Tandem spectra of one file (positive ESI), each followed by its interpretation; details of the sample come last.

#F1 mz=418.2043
418.206	46	precursor
400.267	7
382.259	8
381.244	6
314.210	6	C20H28NO2+ loss of C3H4O2S
290.123	7
283.151	6	C19H23S+ loss of C4H9NO4
209.117	6	C12H17O3+
203.179	8	C15H23+
201.074	28	C13H13S+
197.133	6	C15H17+
191.106	8	C12H15O2+
187.148	7	C14H19+
161.042	100	C10H9S+
159.117	7	C12H15+
149.096	9	C10H13O+
147.117	8	C11H15+
145.101	24	C11H13+
135.117	8	C10H15+
133.102	16	C10H13+
121.101	18	C9H13+
119.086	8	C9H11+
109.101	23	C8H13+
107.086	9	C8H11+
95.086	15	C7H11+
93.070	14	C7H9+
81.070	6	C6H9+
69.070	6	C5H9+
Call: The ion is C23H32NO4S+. Eluted at 273 s.

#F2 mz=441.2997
441.305	100	precursor
423.290	89	C28H39O3+ loss of H2O
399.290	34	C26H39O3+ loss of C2H2O
395.295	27	C27H39O2+ loss of CH2O2
225.165	18
197.132	25
183.118	24
171.117	19	C13H15+
161.096	18	C11H13O+
159.117	33	C12H15+
157.101	29	C12H13+
149.096	53	C10H13O+
147.080	22	C10H11O+
145.101	27	C11H13+
135.117	26	C10H15+
133.101	22	C10H13+
131.085	18	C10H11+
121.102	53	C9H13+
119.086	24	C9H11+
109.101	95	C8H13+
109.065	35	C7H9O+
107.085	37	C8H11+
95.086	75	C7H11+
93.071	26	C7H9+
91.913	20
81.070	34	C6H9+
69.070	33	C5H9+
67.055	20	C5H7+
Call: The ion is C28H41O4+. Eluted at 278 s.

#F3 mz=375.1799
357.168	14
356.267	16
348.695	11
311.163	76	C20H23O3+ loss of CH2O2 + H2O
297.150	57	C19H21O3+ loss of C2H6O3
281.155	16	C19H21O2+ loss of C2H6O4
279.139	15	C19H19O2+ loss of C2H8O4
251.143	67	C18H19O+ loss of C3H8O5
237.128	19	C17H17O+ loss of C4H10O5
209.097	100	C15H13O+ loss of C6H14O5
205.123	12	C13H17O2+ loss of C8H10O4
181.101	10	C14H13+ loss of C7H14O6
143.086	10	C11H11+
135.118	10	C10H15+
133.102	8	C10H13+
121.102	16	C9H13+
109.101	15	C8H13+
107.086	12	C8H11+
107.050	37	C7H7O+
95.086	13	C7H11+
65.979	7
Call: The ion is C21H27O6+. Eluted at 279 s.

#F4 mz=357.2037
357.205	100	precursor
353.198	2
347.735	2
340.197	4
339.231	3
339.193	45	C20H28NaO3+ loss of H2O
335.190	7
317.181	3
295.202	7
161.133	2	C12H17+ loss of C8H13NaO4
158.837	2
109.101	2	C8H13+
107.086	2	C8H11+
95.086	5	C7H11+
93.070	3	C7H9+
91.913	2
90.977	2
81.070	3	C6H9+
63.972	2
Call: The ion is C20H30NaO4+. Eluted at 287 s.

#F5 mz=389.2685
389.269	100	precursor
371.259	26	C24H35O3+ loss of H2O
353.248	33	C24H33O2+ loss of 2 H2O
335.237	20	C24H31O+ loss of 3 H2O
207.138	8
195.138	10
193.122	80	C12H17O2+ loss of C12H20O2
181.122	13	C11H17O2+
177.127	9	C12H17O+
175.112	10	C12H15O+
173.133	13	C13H17+
165.127	26
163.111	9	C11H15O+
161.132	9	C12H17+
159.117	10	C12H15+
157.101	7	C12H13+
147.117	53	C11H15+
145.101	7	C11H13+
135.117	13	C10H15+
133.101	11	C10H13+
121.101	19	C9H13+
119.086	12	C9H11+
109.101	7	C8H13+
107.085	17	C8H11+
105.070	17	C8H9+
95.086	15	C7H11+
93.070	9	C7H9+
81.070	10	C6H9+
Call: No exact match. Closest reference: Deoxycholic acid, CC(CCC(=O)O)C1CCC2C3CCC4CC(O)CCC4(C)C3CC(O)C12C ([M+H-H2O]+ 375.2894), shifted by +13.9793 (+O -H2). 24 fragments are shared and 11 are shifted. Ion formula C24H37O4+. The link is tentative. Eluted at 297 s.

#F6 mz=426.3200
409.267	26
373.276	29
355.264	100	C24H35O2+ loss of H9NO3
225.164	17	C17H21+
211.148	8	C16H19+
201.128	13	C14H17O+
199.148	16	C15H19+
187.148	8	C14H19+
185.133	15	C14H17+
173.132	13	C13H17+
171.117	15	C13H15+
159.117	21	C12H15+
149.096	20	C10H13O+
147.117	17	C11H15+
145.101	25	C11H13+
143.086	8	C11H11+
133.101	13	C10H13+
123.117	8	C9H15+
121.101	17	C9H13+
109.101	33	C8H13+
107.086	26	C8H11+
105.070	25	C8H9+
97.101	16	C7H13+
95.086	20	C7H11+
93.070	14	C7H9+
83.086	8	C6H11+
81.070	15	C6H9+
69.070	22	C5H9+
Call: C24H44NO5+; most likely C24H40O5 as [M+NH4]+. No structure assigned. Class: Steroids and steroid derivatives. Eluted at 298 s.

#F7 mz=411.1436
393.278	3
305.102	2
299.091	23	C17H15O5+ loss of C6H8O2
287.091	20	C16H15O5+ loss of C7H8O2
271.096	7	C16H15O4+ loss of C7H8O3
259.097	3
247.094	2
197.044	6	C9H9O5+
193.049	27	C10H9O4+
181.050	14	C9H9O4+
179.034	11	C9H7O4+
167.034	6	C8H7O4+
159.117	3
153.055	9	C8H9O3+
147.045	3
141.055	12	C7H9O3+
133.101	2
121.101	3
109.101	3
108.053	3
107.049	100	C7H7O+
95.085	6	C7H11+
81.070	5	C6H9+
Call: The ion is C23H23O7+. Class: Diarylheptanoids. Eluted at 298 s.

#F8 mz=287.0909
287.091	100	precursor
241.195	7
185.133	2
185.045	4	C8H9O5+ loss of C8H6
171.117	2
167.034	72	C8H7O4+ loss of C8H8O
147.116	2
147.044	53	C9H7O2+ loss of C7H8O3
145.102	3
119.049	5	C8H7O+ loss of C8H8O4
109.101	3
107.049	4	C7H7O+ loss of C9H8O4
95.085	2
Call: The ion is C16H15O5+. Class: Flavonoids. Eluted at 300 s.

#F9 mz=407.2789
407.282	53	precursor
389.271	15
371.258	29	C24H35O3+ loss of 2 H2O
354.251	16
353.248	100	C24H33O2+ loss of 3 H2O
343.262	33	C23H35O2+ loss of CH2O2 + H2O
335.237	51	C24H31O+ loss of H8O4
325.254	18	C23H33O+ loss of CH6O4
307.242	7	C23H31+ loss of CH8O5
235.170	12
213.164	15	C16H21+ loss of C8H18O5
199.148	17	C15H19+
187.148	7
173.133	7	C13H17+
159.117	19	C12H15+
149.132	11	C11H17+
147.117	28	C11H15+
145.101	18	C11H13+
135.116	17	C10H15+
133.101	22	C10H13+
121.101	22	C9H13+
109.101	29	C8H13+
107.085	34	C8H11+
105.070	22	C8H9+
95.085	58	C7H11+
93.070	44	C7H9+
81.070	39	C6H9+
67.055	7
Call: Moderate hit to 3-alpha-7-beta-12-keto, CC(CCC(=O)O)C1CCC2C3C(O)CC4CC(O)CCC4(C)C3CC(=O)C12C; C24H38O5 as [M+H]+. The formula is firmer than the structure. Could also be CC(CCC(=O)O)C1CCC2C3C(=O)C(O)C4CC(O)CCC4(C)C3CCC12C. Eluted at 302 s.

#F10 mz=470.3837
453.296	14
417.339	13	C27H45O3+ loss of 2 H2O + NH3
400.329	13
399.326	100	C27H43O2+ loss of H9NO3
381.316	94	C27H41O+ loss of H11NO4
345.182	15
261.185	10
225.164	10	C17H21+
213.164	10	C16H21+
201.165	15	C15H21+
173.133	12	C13H17+
161.131	11
159.118	30	C12H15+
157.101	11	C12H13+
149.097	14	C10H13O+
147.117	19	C11H15+
145.101	21	C11H13+
135.117	16	C10H15+
133.101	17	C10H13+
127.112	11	C8H15O+
121.101	19	C9H13+
119.086	16	C9H11+
109.101	48	C8H13+
107.086	13	C8H11+
99.080	10	C6H11O+
95.086	35	C7H11+
93.070	17	C7H9+
69.070	11	C5H9+
Call: C27H52NO5+; most likely C27H48O5 as [M+NH4]+. No structure assigned. Class: Steroids and steroid derivatives. Eluted at 304 s.
Ranked candidates for C27H48O5 [M+NH4]+: 5beta-Bufol, CC(CCCC(C)(O)CO)C1CCC2C3C(O)CC4CC(O)CCC4(C)C3CC(O)C12C: 0.09; 5alpha-cholestan-3beta,6alpha,8beta,15alpha,24S-triol, CC(C)C(O)CCC(C)C1CC(O)C2C1(C)CCC1C3(C)CCC(O)CC3C(O)CC12O: 0.06; none of these: 0.85

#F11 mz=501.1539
407.112	23	C23H19O7+ loss of C6H6O
395.113	22	C22H19O7+ loss of C7H6O
377.101	3
349.108	3
314.074	3
313.070	27	C17H13O6+ loss of C12H12O2
301.070	11	C16H13O6+
289.070	8	C15H13O6+
285.076	3
283.060	3
271.060	17	C15H11O5+
267.065	4	C16H11O4+
259.060	7	C14H11O5+
255.066	6	C15H11O4+
253.049	2
245.081	3
243.065	6	C14H11O4+
207.029	3
195.029	29	C9H7O5+
191.034	7	C10H7O4+
183.029	6	C8H7O5+
177.018	11	C9H5O4+
165.018	10	C8H5O4+
151.039	9	C8H7O3+
139.039	4	C7H7O3+
123.044	6	C7H7O2+
108.053	3
107.049	100	C7H7O+
Call: C29H25O8+; most likely C29H24O8 as [M+H]+. No structure assigned. Eluted at 316 s.
Ranked candidates for C29H24O8 [M+H]+: gericudranin D, O=C1c2c(O)c(Cc3ccc(O)cc3)c(O)c(Cc3ccc(O)cc3)c2OC(c2ccc(O)cc2)C1O: 0.14; none of these: 0.86

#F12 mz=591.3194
530.750	5
422.245	7
347.158	30
300.303	4
299.090	9
258.890	4
257.165	100	C16H21N2O+
243.149	10	C15H19N2O+
180.102	92	C10H14NO2+
168.066	5	C8H10NO3+
165.018	5	C8H5O4+
140.978	4
134.097	24	C9H12N+
91.878	4
67.935	4
60.987	4
Call: C33H43N4O6+; most likely C33H42N4O6 as [M+H]+. No structure assigned. Class: Tetrapyrroles and derivatives. Eluted at 327 s.

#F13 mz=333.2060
333.206	100	precursor
315.196	66	C20H27O3+ loss of H2O
297.186	39	C20H25O2+ loss of 2 H2O
288.204	6
287.201	93	C19H27O2+ loss of CH2O2
269.190	57	C19H25O+ loss of CH2O2 + H2O
241.195	8	C18H25+ loss of C2H4O4
213.164	8	C16H21+ loss of C4H8O4
205.123	7	C13H17O2+ loss of C7H12O2
185.135	5
177.091	6	C11H13O2+ loss of C9H16O2
173.133	7	C13H17+ loss of C7H12O4
161.799	6
159.117	8	C12H15+ loss of C8H14O4
153.091	8	C9H13O2+ loss of C11H16O2
151.076	6
149.133	50	C11H17+ loss of C9H12O4
149.097	8	C10H13O+ loss of C10H16O3
147.117	11	C11H15+ loss of C9H14O4
147.081	5	C10H11O+ loss of C10H18O3
135.117	25	C10H15+ loss of C10H14O4
135.080	6	C9H11O+ loss of C11H18O3
133.101	6	C10H13+
121.101	6	C9H13+
109.101	11	C8H13+
107.086	11	C8H11+
95.086	7	C7H11+
93.070	12
Call: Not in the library, but it fragments like Steviol (C=C1CC23CCC4C(C)(C(=O)O)CCCC4(C)C2CCC1(O)C3) offset by +13.9793 = +O -H2. 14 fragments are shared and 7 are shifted. So [M+H]+ of C20H28O4. The link is tentative. Eluted at 330 s.

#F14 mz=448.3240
448.327	9	precursor
431.318	5
430.313	71	C27H44NOS+ loss of H2O
339.271	17	C21H39OS+ loss of C6H7NO
321.258	7	C24H33+ loss of C3H13NO2S
313.281	5
216.982	4
215.181	7
213.166	4
211.149	5	C16H19+
177.128	6	C12H17O+
174.096	5	C8H16NOS+
173.132	4
166.215	4
161.133	4	C12H17+
159.117	4	C12H15+
149.134	5
145.102	5	C11H13+
121.101	3
119.086	6	C9H11+
109.102	5
107.086	4	C8H11+
98.061	5	C5H8NO+
92.053	38	C3H10NS+
81.071	6	C6H9+
75.027	100	C3H7S+
74.953	3
Call: Tentative composition C27H46NO2S+. Eluted at 356 s.

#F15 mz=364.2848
364.285	12	precursor
346.275	12	C22H36NO2+ loss of H2O
323.198	10
168.102	85	C9H14NO2+ loss of C13H24O
151.075	3
150.091	5	C9H12NO+
133.065	30	C9H9O+
108.053	4
107.049	100	C7H7O+
81.070	2
70.067	2
Call: C22H38NO3+; most likely C22H37NO3 as [M+H]+. No structure assigned. Class: Benzene and substituted derivatives. Eluted at 376 s.
Ranked candidates for C22H37NO3 [M+H]+: CCCCCCCCCCCCC(=O)NC(CO)Cc1ccc(O)cc1 (in silico): 0.23; none of these: 0.77

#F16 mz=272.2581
178.124	6
163.938	5
161.133	22
159.118	5
157.101	6
109.102	5	C8H13+ loss of C8H21NO2
95.086	7	C7H11+ loss of C9H23NO2
66.091	5
62.061	100	C2H8NO+
57.071	6	C4H9+
53.914	5
Call: Level 3: NAE 14:0 | C16H33NO2 | [M+H]+. Eluted at 388 s.

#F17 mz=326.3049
326.306	11	precursor
282.347	6
273.740	5
156.179	5
62.060	100	C2H8NO+
51.069	4
Call: Lipid: NAE 18:1 (C20H39NO2, [M+H]+). Eluted at 447 s.

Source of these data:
Organism or sample type: Rattus norvegicus
Mass spectrometer: Q Exactive
Preparation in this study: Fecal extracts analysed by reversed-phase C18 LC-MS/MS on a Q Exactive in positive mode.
Run details: material: feces; setting: chronic disruption of rhythms; treatment: control diet
Title: ONR Primary - Rat - fecal
Keywords: ONR, Stool, metabolomics, sleep, GNPS
Repository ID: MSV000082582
